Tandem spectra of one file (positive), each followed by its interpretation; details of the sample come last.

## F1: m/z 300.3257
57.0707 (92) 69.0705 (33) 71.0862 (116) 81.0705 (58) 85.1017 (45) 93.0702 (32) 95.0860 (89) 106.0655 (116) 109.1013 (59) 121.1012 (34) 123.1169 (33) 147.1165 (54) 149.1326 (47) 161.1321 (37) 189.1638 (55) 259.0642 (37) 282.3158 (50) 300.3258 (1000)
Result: Ion formula C19H42NO+; adduct and structure open. Possibly formed in the source. Confidence 0.97. It comes off at 19.0 min.
Annotated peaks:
  300.3258 C19H42NO+ precursor
  282.3158 C19H40N+ loss of H2O
  123.1169 C9H15+ loss of C10H27NO
  109.1013 C8H13+ loss of C11H29NO
  95.0860 C7H11+
  85.1017 C6H13+
  81.0705 C6H9+
  71.0862 C5H11+
  69.0705 C5H9+
  57.0707 C4H9+

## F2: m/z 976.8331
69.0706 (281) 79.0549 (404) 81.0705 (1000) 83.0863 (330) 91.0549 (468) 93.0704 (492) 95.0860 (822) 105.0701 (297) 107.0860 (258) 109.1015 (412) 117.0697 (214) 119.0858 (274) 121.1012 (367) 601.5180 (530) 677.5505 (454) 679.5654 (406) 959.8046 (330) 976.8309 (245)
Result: triacylglycerol; TG 60:8; C63H106O6; [M+NH4]+. It comes off at 18.5 min.
Annotated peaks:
  976.8309 C63H110NO6+ precursor
  677.5505 C45H73O4+
  121.1012 C9H13+
  119.0858 C9H11+
  117.0697 C9H9+
  109.1015 C8H13+
  107.0860 C8H11+
  105.0701 C8H9+
  95.0860 C7H11+
  93.0704 C7H9+
  91.0549 C7H7+
  83.0863 C6H11+
  81.0705 C6H9+
  79.0549 C6H7+
  69.0706 C5H9+

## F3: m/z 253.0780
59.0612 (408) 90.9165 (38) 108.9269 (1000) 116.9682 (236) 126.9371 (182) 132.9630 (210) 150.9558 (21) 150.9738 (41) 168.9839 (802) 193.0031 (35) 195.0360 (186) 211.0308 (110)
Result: Not annotated. It comes off at 21.1 min.

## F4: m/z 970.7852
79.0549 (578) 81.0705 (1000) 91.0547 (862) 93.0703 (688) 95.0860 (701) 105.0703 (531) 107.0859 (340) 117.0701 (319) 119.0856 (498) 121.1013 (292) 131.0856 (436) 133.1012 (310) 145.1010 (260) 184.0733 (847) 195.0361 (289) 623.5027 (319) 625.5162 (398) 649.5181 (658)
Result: Formula only (level 4): ion C63H104NO6+; adduct uncertain. It comes off at 17.7 min.
Annotated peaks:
  184.0733 C9H12O4+•
  145.1010 C11H13+
  133.1012 C10H13+
  131.0856 C10H11+
  121.1013 C9H13+
  119.0856 C9H11+
  117.0701 C9H9+
  107.0859 C8H11+
  105.0703 C8H9+
  95.0860 C7H11+
  93.0703 C7H9+
  91.0547 C7H7+
  81.0705 C6H9+
  79.0549 C6H7+

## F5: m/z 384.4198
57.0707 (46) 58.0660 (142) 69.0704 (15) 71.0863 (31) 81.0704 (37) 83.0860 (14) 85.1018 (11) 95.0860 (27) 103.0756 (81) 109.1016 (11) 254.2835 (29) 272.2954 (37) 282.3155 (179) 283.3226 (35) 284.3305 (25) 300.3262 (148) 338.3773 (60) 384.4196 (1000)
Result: Ion formula C25H54NO+; adduct and structure open. Confidence 0.98. It comes off at 16.8 min.
Annotated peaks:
  384.4196 C25H54NO+ precursor
  300.3262 C19H42NO+ loss of C6H12
  282.3155 C19H40N+ loss of C6H14O
  272.2954 C17H38NO+ loss of C8H16
  109.1016 C8H13+
  95.0860 C7H11+
  85.1018 C6H13+
  83.0860 C6H11+
  81.0704 C6H9+
  71.0863 C5H11+
  69.0704 C5H9+
  58.0660 C3H8N+
  57.0707 C4H9+

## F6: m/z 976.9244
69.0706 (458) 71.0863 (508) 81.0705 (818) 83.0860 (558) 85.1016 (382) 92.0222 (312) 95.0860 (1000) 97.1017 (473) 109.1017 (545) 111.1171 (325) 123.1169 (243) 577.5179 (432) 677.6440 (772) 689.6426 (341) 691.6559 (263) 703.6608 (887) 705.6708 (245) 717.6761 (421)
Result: Ion formula C62H122NO6+; adduct and structure open. Class: Glycerolipids. Confidence 0.99. It comes off at 20.0 min.
Annotated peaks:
  717.6761 C47H89O4+
  703.6608 C46H87O4+
  123.1169 C9H15+
  111.1171 C8H15+
  109.1017 C8H13+
  97.1017 C7H13+
  95.0860 C7H11+
  85.1016 C6H13+
  83.0860 C6H11+
  81.0705 C6H9+
  71.0863 C5H11+
  69.0706 C5H9+

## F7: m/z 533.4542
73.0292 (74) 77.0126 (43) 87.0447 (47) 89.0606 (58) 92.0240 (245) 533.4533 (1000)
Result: C32H62NaO4+; most likely C32H62O4 as [M+Na]+. No structure assigned. Class: Fatty Acyls. Another ion of the same compound would help confirm this. Confidence 0.92. It comes off at 23.0 min.
Annotated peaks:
  533.4533 C32H62NaO4+ precursor
  87.0447 C4H7O2+
  73.0292 C3H5O2+

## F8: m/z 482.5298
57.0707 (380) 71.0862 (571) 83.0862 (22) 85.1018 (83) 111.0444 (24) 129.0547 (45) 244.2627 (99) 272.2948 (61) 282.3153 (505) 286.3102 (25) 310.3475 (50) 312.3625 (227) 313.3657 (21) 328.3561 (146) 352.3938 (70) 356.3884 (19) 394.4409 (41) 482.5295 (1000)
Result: Ion formula C32H68NO+; adduct and structure open. Confidence 0.99. It comes off at 18.7 min.
Annotated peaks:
  482.5295 C32H68NO+ precursor
  394.4409 C27H56N+ loss of C5H12O
  352.3938 C24H50N+ loss of C8H18O
  312.3625 C21H46N+ loss of C11H22O
  310.3475 C21H44N+ loss of C11H24O
  272.2948 C17H38NO+
  85.1018 C6H13+
  71.0862 C5H11+
  57.0707 C4H9+

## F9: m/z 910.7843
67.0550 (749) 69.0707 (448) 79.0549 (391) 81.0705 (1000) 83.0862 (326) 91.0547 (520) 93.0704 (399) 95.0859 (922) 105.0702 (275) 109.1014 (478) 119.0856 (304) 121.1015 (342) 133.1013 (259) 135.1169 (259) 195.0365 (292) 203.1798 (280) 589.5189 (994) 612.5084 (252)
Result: C58H104NO6+; most likely C58H100O6 as [M+NH4]+. No structure assigned. Class: Glycerolipids. Confidence 0.94. It comes off at 18.3 min.
Annotated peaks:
  203.1798 C15H23+
  135.1169 C10H15+
  133.1013 C10H13+
  121.1015 C9H13+
  119.0856 C9H11+
  109.1014 C8H13+
  105.0702 C8H9+
  95.0859 C7H11+
  93.0704 C7H9+
  91.0547 C7H7+
  83.0862 C6H11+
  81.0705 C6H9+
  79.0549 C6H7+
  69.0707 C5H9+
  67.0550 C5H7+

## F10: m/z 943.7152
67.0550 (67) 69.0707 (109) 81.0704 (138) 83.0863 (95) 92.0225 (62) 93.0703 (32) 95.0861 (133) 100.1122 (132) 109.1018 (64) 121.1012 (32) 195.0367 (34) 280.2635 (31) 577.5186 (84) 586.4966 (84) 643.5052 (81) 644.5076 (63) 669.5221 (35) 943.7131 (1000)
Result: Tentative composition C59H100KO6+. It comes off at 18.1 min.
Annotated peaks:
  943.7131 C59H100KO6+ precursor
  669.5221 C41H74KO4+
  586.4966 C38H66O4+•
  121.1012 C9H13+
  109.1018 C8H13+
  95.0861 C7H11+
  93.0703 C7H9+
  83.0863 C6H11+
  81.0704 C6H9+
  69.0707 C5H9+
  67.0550 C5H7+

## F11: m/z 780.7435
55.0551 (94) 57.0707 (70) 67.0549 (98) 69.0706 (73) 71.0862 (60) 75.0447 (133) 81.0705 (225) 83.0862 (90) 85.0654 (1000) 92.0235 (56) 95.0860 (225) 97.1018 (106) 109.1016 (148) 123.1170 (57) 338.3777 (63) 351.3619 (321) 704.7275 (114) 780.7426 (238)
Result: Ion formula C49H98NO5+; adduct and structure open. Confidence 0.92. It comes off at 19.4 min.
Annotated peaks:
  780.7426 C49H98NO5+ precursor
  123.1170 C9H15+
  109.1016 C8H13+
  97.1018 C7H13+
  95.0860 C7H11+
  85.0654 C5H9O+
  83.0862 C6H11+
  81.0705 C6H9+
  75.0447 C3H7O2+
  71.0862 C5H11+
  69.0706 C5H9+
  67.0549 C5H7+
  57.0707 C4H9+
  55.0551 C4H7+

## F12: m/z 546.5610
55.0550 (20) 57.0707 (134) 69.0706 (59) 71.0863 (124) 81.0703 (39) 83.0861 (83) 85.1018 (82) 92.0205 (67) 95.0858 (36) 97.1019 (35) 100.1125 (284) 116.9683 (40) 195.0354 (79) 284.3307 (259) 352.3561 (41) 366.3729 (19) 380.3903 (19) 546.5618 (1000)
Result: C37H72NO+; most likely C37H71NO as [M+H]+. No structure assigned. Confidence 0.91. It comes off at 16.9 min.
Annotated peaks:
  546.5618 C37H72NO+ precursor
  380.3903 C25H50NO+ loss of C12H22
  100.1125 C6H14N+
  97.1019 C7H13+
  95.0858 C7H11+
  85.1018 C6H13+
  83.0861 C6H11+
  81.0703 C6H9+
  71.0863 C5H11+
  69.0706 C5H9+
  57.0707 C4H9+
  55.0550 C4H7+

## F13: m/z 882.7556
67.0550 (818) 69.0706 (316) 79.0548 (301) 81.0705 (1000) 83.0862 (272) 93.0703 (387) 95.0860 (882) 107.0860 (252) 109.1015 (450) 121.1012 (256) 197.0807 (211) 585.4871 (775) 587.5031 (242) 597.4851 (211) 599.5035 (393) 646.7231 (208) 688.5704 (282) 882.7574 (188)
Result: Ion formula C56H100NO6+; adduct and structure open. Class: Glycerolipids. Confidence 0.99. It comes off at 17.8 min.
Annotated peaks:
  882.7574 C56H100NO6+ precursor
  646.7231 C45H92N+
  599.5035 C39H67O4+
  197.0807 C10H13O4+
  121.1012 C9H13+
  109.1015 C8H13+
  107.0860 C8H11+
  95.0860 C7H11+
  93.0703 C7H9+
  83.0862 C6H11+
  81.0705 C6H9+
  79.0548 C6H7+
  69.0706 C5H9+
  67.0550 C5H7+

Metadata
Organism or sample type: Homo sapiens
Instrument: Q-Exactive MS
Study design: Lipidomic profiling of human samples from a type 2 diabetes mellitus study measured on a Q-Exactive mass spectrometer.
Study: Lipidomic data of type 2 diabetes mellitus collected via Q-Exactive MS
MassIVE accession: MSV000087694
